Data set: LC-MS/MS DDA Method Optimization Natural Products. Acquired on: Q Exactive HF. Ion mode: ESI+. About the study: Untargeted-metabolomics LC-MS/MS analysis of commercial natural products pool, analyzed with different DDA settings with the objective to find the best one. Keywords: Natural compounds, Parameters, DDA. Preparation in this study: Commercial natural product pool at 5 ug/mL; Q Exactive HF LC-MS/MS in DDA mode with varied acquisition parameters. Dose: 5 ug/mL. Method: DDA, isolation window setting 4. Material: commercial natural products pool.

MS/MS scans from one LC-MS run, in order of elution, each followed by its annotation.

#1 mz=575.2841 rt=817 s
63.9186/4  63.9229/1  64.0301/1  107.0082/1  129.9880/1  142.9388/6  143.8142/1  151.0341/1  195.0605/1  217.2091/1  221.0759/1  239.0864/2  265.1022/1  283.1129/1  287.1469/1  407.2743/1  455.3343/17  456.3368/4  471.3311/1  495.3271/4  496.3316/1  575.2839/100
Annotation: Not annotated.

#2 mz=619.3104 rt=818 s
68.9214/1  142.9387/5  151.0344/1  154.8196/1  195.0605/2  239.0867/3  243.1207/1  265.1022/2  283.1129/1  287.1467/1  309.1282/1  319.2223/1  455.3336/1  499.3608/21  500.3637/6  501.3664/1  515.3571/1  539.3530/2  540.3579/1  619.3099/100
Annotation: Unknown.

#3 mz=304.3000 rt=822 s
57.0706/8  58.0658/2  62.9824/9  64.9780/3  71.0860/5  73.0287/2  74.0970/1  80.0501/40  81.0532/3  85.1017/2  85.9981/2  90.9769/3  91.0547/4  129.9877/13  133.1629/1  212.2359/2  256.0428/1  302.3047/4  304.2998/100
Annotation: Cetylpyridinium, CCCCCCCCCCCCCCCC[n+]1ccccc1 or a close isomer (C21H38N, [M]+). Likely class: Pyridines and derivatives.
Chance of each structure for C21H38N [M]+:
Cetylpyridinium, CCCCCCCCCCCCCCCC[n+]1ccccc1: 0.92
something else: 0.08
Assigned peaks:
304.2998 precursor
91.0547 C7H7+
85.1017 C6H13+
80.0501 C5H6N+
71.0860 C5H11+
58.0658 C3H8N+
57.0706 C4H9+

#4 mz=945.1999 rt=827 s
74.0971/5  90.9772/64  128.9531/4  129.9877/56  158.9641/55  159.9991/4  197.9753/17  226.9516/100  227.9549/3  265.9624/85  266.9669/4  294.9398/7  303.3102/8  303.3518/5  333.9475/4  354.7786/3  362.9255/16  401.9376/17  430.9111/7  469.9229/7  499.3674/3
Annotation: Unknown.

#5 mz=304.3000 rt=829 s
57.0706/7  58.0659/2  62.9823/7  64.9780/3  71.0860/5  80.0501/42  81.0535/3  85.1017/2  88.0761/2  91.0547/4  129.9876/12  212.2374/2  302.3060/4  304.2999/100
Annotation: Cetylpyridinium, CCCCCCCCCCCCCCCC[n+]1ccccc1 or a close isomer (C21H38N, [M]+). Likely class: Pyridines and derivatives.
Chance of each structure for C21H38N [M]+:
Cetylpyridinium, CCCCCCCCCCCCCCCC[n+]1ccccc1: 0.92
something else: 0.08
Assigned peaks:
304.2999 precursor
212.2374 C14H30N+ (C7H8 lost)
91.0547 C7H7+
85.1017 C6H13+
80.0501 C5H6N+
71.0860 C5H11+
58.0659 C3H8N+
57.0706 C4H9+

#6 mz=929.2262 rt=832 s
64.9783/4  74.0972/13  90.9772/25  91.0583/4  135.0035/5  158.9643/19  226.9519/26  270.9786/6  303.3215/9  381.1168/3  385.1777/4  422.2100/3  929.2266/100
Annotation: No confident match or formula.

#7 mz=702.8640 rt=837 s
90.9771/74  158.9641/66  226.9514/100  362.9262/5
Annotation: No annotation.

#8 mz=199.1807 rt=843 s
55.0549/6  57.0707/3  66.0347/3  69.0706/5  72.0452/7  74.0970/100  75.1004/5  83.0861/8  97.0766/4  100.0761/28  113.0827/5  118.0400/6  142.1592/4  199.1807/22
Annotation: Likely formula C11H22N2O ([M+H]+, ion C11H23N2O+). Likely class: Organic carbonic acids and derivatives.
Chance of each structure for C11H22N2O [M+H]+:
3-cyclohexyl-1,1-diethylurea, CCN(CC)C(=O)NC1CCCCC1: 0.20
something else: 0.80
Assigned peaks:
199.1807 precursor
142.1592 C9H20N+ (C2H3NO lost)
100.0761 C5H10NO+ (C6H13N lost)
97.0766 C5H9N2+
83.0861 C6H11+
74.0970 C4H12N+
72.0452 C3H6NO+
69.0706 C5H9+
55.0549 C4H7+

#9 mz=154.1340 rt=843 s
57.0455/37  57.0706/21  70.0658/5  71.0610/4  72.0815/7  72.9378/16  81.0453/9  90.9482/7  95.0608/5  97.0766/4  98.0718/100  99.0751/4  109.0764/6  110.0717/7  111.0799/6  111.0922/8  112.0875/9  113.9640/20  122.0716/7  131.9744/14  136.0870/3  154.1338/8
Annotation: The ion is C8H16N3+.
Assigned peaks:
154.1338 precursor
112.0875 C5H10N3+ (C3H6 lost)
111.0922 C6H11N2+ (C2H5N lost)
110.0717 C5H8N3+ (C3H8 lost)
109.0764 C6H9N2+ (C2H7N lost)
98.0718 C4H8N3+ (C4H8 lost)
95.0608 C5H7N2+ (C3H9N lost)
81.0453 C4H5N2+ (C4H11N lost)
72.0815 C4H10N+ (C4H6N2 lost)
71.0610 C3H7N2+ (C5H9N lost)
70.0658 C4H8N+ (C4H8N2 lost)
57.0706 C4H9+ (C4H7N3 lost)
57.0455 C2H5N2+ (C6H11N lost)

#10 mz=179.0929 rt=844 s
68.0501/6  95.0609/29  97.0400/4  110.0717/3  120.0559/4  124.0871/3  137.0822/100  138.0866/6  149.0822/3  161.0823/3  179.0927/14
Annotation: The ion is C8H11N4O+.
Assigned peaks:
179.0927 precursor
137.0822 C6H9N4+ (C2H2O lost)
120.0559 C6H6N3+ (C2H5NO lost)
95.0609 C5H7N2+ (C3H4N2O lost)
68.0501 C4H6N+

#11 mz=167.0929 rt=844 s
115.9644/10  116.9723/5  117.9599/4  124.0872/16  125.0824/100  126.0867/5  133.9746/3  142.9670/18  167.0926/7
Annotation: Likely formula C7H10N4O ([M+H]+, ion C7H11N4O+). Likely class: Organonitrogen compounds.
Chance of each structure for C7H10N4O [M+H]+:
CC(=O)Nc1nc(C)nc(C)n1 (in silico): 0.06
CC(=O)Nc1nnc(C)c(C)n1 (in silico): 0.05
N-[6-(methylamino)pyrimidin-4-yl]acetamide, CNc1cc(NC(C)=O)ncn1: 0.04
something else: 0.85
Assigned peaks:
167.0926 precursor
125.0824 C5H9N4+ (C2H2O lost)
124.0872 C6H10N3+ (HNCO lost)

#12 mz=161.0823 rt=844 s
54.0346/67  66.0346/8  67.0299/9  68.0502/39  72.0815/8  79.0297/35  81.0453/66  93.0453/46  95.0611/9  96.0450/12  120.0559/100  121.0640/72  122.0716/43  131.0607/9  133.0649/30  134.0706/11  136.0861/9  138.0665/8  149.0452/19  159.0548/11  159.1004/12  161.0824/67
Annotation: The ion is C8H9N4+.
Assigned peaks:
161.0824 precursor
122.0716 C6H8N3+ (C2HN lost)
121.0640 C6H7N3+•
120.0559 C6H6N3+ (C2H3N lost)
95.0611 C5H7N2+ (C3H2N2 lost)
93.0453 C5H5N2+ (C3H4N2 lost)
81.0453 C4H5N2+ (C4H4N2 lost)
79.0297 C4H3N2+ (C4H6N2 lost)
68.0502 C4H6N+ (C4H3N3 lost)
67.0299 C3H3N2+ (C5H6N2 lost)
66.0346 C4H4N+ (C4H5N3 lost)
54.0346 C3H4N+

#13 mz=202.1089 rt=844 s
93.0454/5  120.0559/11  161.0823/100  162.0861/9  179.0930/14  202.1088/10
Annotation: The ion is C10H12N5+.
Assigned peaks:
202.1088 precursor
161.0823 C8H9N4+ (C2H3N lost)
120.0559 C6H6N3+ (C4H6N2 lost)
93.0454 C5H5N2+

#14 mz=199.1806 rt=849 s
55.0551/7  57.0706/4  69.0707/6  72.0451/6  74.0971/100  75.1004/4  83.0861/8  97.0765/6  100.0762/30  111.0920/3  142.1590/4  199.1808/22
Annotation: Likely formula C11H22N2O ([M+H]+, ion C11H23N2O+). Likely class: Organic carbonic acids and derivatives.
Chance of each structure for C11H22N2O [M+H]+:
3-cyclohexyl-1,1-diethylurea, CCN(CC)C(=O)NC1CCCCC1: 0.20
something else: 0.80
Assigned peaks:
199.1808 precursor
100.0762 C5H10NO+ (C6H13N lost)
97.0765 C5H9N2+
83.0861 C6H11+
74.0971 C4H12N+
72.0451 C3H6NO+
69.0707 C5H9+
55.0551 C4H7+

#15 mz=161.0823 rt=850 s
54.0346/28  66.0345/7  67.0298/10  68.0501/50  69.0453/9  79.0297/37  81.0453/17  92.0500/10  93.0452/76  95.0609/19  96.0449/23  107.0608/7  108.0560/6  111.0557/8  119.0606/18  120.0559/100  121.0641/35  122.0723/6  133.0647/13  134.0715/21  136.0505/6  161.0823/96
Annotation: The ion is C8H9N4+.
Assigned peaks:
161.0823 precursor
134.0715 C7H8N3+ (HCN lost)
122.0723 C6H8N3+ (C2HN lost)
121.0641 C6H7N3+•
120.0559 C6H6N3+ (C2H3N lost)
119.0606 C7H7N2+ (CH2N2 lost)
108.0560 C5H6N3+ (C3H3N lost)
107.0608 C6H7N2+ (C2H2N2 lost)
95.0609 C5H7N2+ (C3H2N2 lost)
93.0452 C5H5N2+ (C3H4N2 lost)
92.0500 C6H6N+ (C2H3N3 lost)
81.0453 C4H5N2+ (C4H4N2 lost)
79.0297 C4H3N2+ (C4H6N2 lost)
69.0453 C3H5N2+ (C5H4N2 lost)
68.0501 C4H6N+ (C4H3N3 lost)
67.0298 C3H3N2+ (C5H6N2 lost)
66.0345 C4H4N+ (C4H5N3 lost)
54.0346 C3H4N+

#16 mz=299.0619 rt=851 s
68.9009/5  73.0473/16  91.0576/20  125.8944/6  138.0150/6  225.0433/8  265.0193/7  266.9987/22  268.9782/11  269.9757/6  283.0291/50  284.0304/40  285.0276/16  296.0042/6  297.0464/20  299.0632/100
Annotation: Not annotated.

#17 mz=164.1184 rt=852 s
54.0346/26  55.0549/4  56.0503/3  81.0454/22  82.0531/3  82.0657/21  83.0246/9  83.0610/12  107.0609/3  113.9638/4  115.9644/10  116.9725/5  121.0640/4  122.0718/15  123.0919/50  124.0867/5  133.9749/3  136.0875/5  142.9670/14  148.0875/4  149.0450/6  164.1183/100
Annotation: The ion is C9H14N3+.
Assigned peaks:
164.1183 precursor
148.0875 C8H10N3+ (CH4 lost)
136.0875 C7H10N3+ (C2H4 lost)
124.0867 C6H10N3+ (C3H4 lost)
123.0919 C7H11N2+ (C2H3N lost)
122.0718 C6H8N3+ (C3H6 lost)
107.0609 C6H7N2+ (C3H7N lost)
83.0610 C4H7N2+ (C5H7N lost)
82.0657 C5H8N+ (C4H6N2 lost)
81.0454 C4H5N2+ (C5H9N lost)
56.0503 C3H6N+
55.0549 C4H7+
54.0346 C3H4N+

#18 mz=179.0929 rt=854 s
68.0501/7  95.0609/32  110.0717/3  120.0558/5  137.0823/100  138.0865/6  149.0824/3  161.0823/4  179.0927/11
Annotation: The ion is C8H11N4O+.
Assigned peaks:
179.0927 precursor
137.0823 C6H9N4+ (C2H2O lost)
120.0558 C6H6N3+ (C2H5NO lost)
95.0609 C5H7N2+ (C3H4N2O lost)
68.0501 C4H6N+

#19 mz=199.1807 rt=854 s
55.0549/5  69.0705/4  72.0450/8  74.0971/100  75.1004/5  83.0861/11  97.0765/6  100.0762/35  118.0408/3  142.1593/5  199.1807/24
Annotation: Likely formula C11H22N2O ([M+H]+, ion C11H23N2O+). Likely class: Organic carbonic acids and derivatives.
Chance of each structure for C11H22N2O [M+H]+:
3-cyclohexyl-1,1-diethylurea, CCN(CC)C(=O)NC1CCCCC1: 0.20
something else: 0.80
Assigned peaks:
199.1807 precursor
142.1593 C9H20N+ (C2H3NO lost)
100.0762 C5H10NO+ (C6H13N lost)
97.0765 C5H9N2+
83.0861 C6H11+
74.0971 C4H12N+
72.0450 C3H6NO+
69.0705 C5H9+
55.0549 C4H7+

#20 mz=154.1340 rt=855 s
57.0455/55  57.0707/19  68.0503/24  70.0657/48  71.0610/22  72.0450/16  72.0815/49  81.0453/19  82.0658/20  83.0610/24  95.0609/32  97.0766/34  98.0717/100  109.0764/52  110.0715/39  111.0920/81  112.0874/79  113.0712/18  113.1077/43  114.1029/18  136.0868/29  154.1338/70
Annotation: The ion is C8H16N3+.
Assigned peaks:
154.1338 precursor
114.1029 C5H12N3+ (C3H4 lost)
113.1077 C6H13N2+ (C2H3N lost)
112.0874 C5H10N3+ (C3H6 lost)
111.0920 C6H11N2+ (C2H5N lost)
110.0715 C5H8N3+ (C3H8 lost)
109.0764 C6H9N2+ (C2H7N lost)
98.0717 C4H8N3+ (C4H8 lost)
97.0766 C5H9N2+ (C3H7N lost)
95.0609 C5H7N2+ (C3H9N lost)
83.0610 C4H7N2+ (C4H9N lost)
82.0658 C5H8N+ (C3H8N2 lost)
81.0453 C4H5N2+ (C4H11N lost)
72.0815 C4H10N+ (C4H6N2 lost)
71.0610 C3H7N2+ (C5H9N lost)
70.0657 C4H8N+ (C4H8N2 lost)
68.0503 C4H6N+ (C4H10N2 lost)
57.0707 C4H9+ (C4H7N3 lost)
57.0455 C2H5N2+ (C6H11N lost)

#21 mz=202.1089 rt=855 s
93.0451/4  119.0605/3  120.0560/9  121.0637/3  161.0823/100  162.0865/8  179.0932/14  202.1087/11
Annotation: The ion is C10H12N5+.
Assigned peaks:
202.1087 precursor
161.0823 C8H9N4+ (C2H3N lost)
120.0560 C6H6N3+ (C4H6N2 lost)

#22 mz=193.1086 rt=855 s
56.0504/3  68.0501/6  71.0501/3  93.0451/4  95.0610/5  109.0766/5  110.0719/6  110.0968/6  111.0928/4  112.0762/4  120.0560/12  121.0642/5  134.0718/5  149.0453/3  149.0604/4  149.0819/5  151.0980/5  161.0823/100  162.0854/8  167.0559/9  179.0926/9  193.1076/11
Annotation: The ion is C9H13N4O+.
Assigned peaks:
193.1076 precursor
179.0926 C8H11N4O+ (CH2 lost)
161.0823 C8H9N4+ (CH4O lost)
151.0980 C7H11N4+ (C2H2O lost)
149.0819 C7H9N4+ (C2H4O lost)
134.0718 C7H8N3+ (C2H5NO lost)
120.0560 C6H6N3+ (C3H7NO lost)
112.0762 C6H10NO+ (C3H3N3 lost)
111.0928 C6H11N2+ (C3H2N2O lost)
110.0968 C7H12N+ (C2HN3O lost)
110.0719 C5H8N3+ (C4H5NO lost)
109.0766 C6H9N2+ (C3H4N2O lost)
95.0610 C5H7N2+ (C4H6N2O lost)
93.0451 C5H5N2+
68.0501 C4H6N+

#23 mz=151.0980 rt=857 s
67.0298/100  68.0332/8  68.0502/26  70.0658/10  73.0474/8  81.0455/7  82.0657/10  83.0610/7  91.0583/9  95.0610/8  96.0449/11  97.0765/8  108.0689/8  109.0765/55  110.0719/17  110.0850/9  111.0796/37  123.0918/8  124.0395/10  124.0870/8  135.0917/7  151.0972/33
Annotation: The ion is C7H11N4+.
Assigned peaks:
151.0972 precursor
124.0870 C6H10N3+ (HCN lost)
110.0719 C5H8N3+ (C2H3N lost)
109.0765 C6H9N2+ (CH2N2 lost)
97.0765 C5H9N2+ (C2H2N2 lost)
95.0610 C5H7N2+ (C2H4N2 lost)
83.0610 C4H7N2+ (C3H4N2 lost)
82.0657 C5H8N+ (C2H3N3 lost)
81.0455 C4H5N2+ (C3H6N2 lost)
70.0658 C4H8N+ (C3H3N3 lost)
68.0502 C4H6N+ (C3H5N3 lost)
67.0298 C3H3N2+ (C4H8N2 lost)

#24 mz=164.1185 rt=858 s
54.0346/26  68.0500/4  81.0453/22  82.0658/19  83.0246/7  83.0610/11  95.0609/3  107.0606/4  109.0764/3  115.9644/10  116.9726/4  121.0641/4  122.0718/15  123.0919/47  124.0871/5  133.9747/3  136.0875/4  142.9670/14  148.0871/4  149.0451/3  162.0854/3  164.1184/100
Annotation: The ion is C9H14N3+.
Assigned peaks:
164.1184 precursor
148.0871 C8H10N3+ (CH4 lost)
136.0875 C7H10N3+ (C2H4 lost)
124.0871 C6H10N3+ (C3H4 lost)
123.0919 C7H11N2+ (C2H3N lost)
122.0718 C6H8N3+ (C3H6 lost)
109.0764 C6H9N2+ (C3H5N lost)
107.0606 C6H7N2+ (C3H7N lost)
95.0609 C5H7N2+ (C4H7N lost)
83.0610 C4H7N2+ (C5H7N lost)
82.0658 C5H8N+ (C4H6N2 lost)
81.0453 C4H5N2+ (C5H9N lost)
68.0500 C4H6N+ (C5H8N2 lost)
54.0346 C3H4N+

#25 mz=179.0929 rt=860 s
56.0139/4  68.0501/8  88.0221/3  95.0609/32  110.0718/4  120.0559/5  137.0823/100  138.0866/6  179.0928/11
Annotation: The ion is C8H11N4O+.
Assigned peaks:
179.0928 precursor
137.0823 C6H9N4+ (C2H2O lost)
120.0559 C6H6N3+ (C2H5NO lost)
95.0609 C5H7N2+ (C3H4N2O lost)
68.0501 C4H6N+
